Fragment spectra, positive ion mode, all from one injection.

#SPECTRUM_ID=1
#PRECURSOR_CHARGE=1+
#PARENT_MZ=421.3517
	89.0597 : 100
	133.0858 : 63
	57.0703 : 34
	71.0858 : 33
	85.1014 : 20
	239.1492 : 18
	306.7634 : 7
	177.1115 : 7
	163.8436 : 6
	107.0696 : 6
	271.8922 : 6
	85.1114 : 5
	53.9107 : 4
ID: Ion C23H49O6+, likely [M+H]+ of C23H48O6; structure open. Class: Organooxygen compounds. Confidence 0.97. Elutes at 164 s.
Chance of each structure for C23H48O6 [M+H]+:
- 2-[2-[2-[2-(2-tridecoxyethoxy)ethoxy]ethoxy]ethoxy]ethanol, CCCCCCCCCCCCCOCCOCCOCCOCCOCCO, p=0.48
- something else, p=0.52
Peaks:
- 57.0703: C4H9+
- 71.0858: C5H11+
- 85.1014: C6H13+
- 107.0696: C4H11O3+
- 239.1492: C10H23O6+ loss of C13H26

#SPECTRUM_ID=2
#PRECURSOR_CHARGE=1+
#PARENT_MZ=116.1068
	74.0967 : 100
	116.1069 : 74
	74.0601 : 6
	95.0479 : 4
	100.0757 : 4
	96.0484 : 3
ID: Ion formula C6H14NO+; adduct and structure open. Class: Carboxylic acids and derivatives. Confidence 0.99. Elutes at 283 s.
Peaks:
- 74.0601: C3H8NO+ loss of C3H6
- 74.0967: C4H12N+ loss of C2H2O
- 100.0757: C5H10NO+ loss of CH4
- 116.1069: C6H14NO+ precursor

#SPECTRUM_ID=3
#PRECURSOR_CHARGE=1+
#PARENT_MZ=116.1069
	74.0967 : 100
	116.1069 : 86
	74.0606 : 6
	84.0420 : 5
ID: Ion formula C6H14NO+; adduct and structure open. Class: Carboxylic acids and derivatives. Confidence 0.99. Elutes at 251 s.
Peaks:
- 74.0606: C3H8NO+ loss of C3H6
- 74.0967: C4H12N+ loss of C2H2O
- 116.1069: C6H14NO+ precursor

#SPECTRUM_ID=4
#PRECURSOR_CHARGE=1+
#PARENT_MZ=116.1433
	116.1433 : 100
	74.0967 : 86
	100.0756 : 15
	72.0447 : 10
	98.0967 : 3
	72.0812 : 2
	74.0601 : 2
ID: Ion C7H18N+, likely [M+H]+ of C7H17N; structure open. Class: Organonitrogen compounds. Confidence 0.96. Elutes at 346 s.
Peaks:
- 74.0967: C4H12N+ loss of C3H6
- 116.1433: C7H18N+ precursor

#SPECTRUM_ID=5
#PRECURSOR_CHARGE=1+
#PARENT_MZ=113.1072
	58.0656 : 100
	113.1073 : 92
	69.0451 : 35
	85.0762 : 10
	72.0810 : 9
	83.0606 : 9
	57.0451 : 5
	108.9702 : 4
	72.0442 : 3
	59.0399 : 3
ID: Ion C6H13N2+, likely [M+H]+ of C6H12N2; structure open. Class: Organonitrogen compounds. Confidence 0.81. Elutes at 342 s.
Chance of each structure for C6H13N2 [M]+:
- cyanomethyl-ethyl-dimethylazanium, CC[N+](C)(C)CC#N, p=0.15
- something else, p=0.85
Peaks:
- 57.0451: C2H5N2+ loss of C4H8
- 58.0656: C3H8N+ loss of C3H5N
- 69.0451: C3H5N2+ loss of C3H8
- 72.0810: C4H10N+ loss of C2H3N
- 83.0606: C4H7N2+ loss of C2H6
- 85.0762: C4H9N2+ loss of C2H4
- 113.1073: C6H13N2+ precursor

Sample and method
Instrument: Q Exactive
Run type: blank
Method: C18 reversed-phase, positive mode, Q Exactive DDA
Title: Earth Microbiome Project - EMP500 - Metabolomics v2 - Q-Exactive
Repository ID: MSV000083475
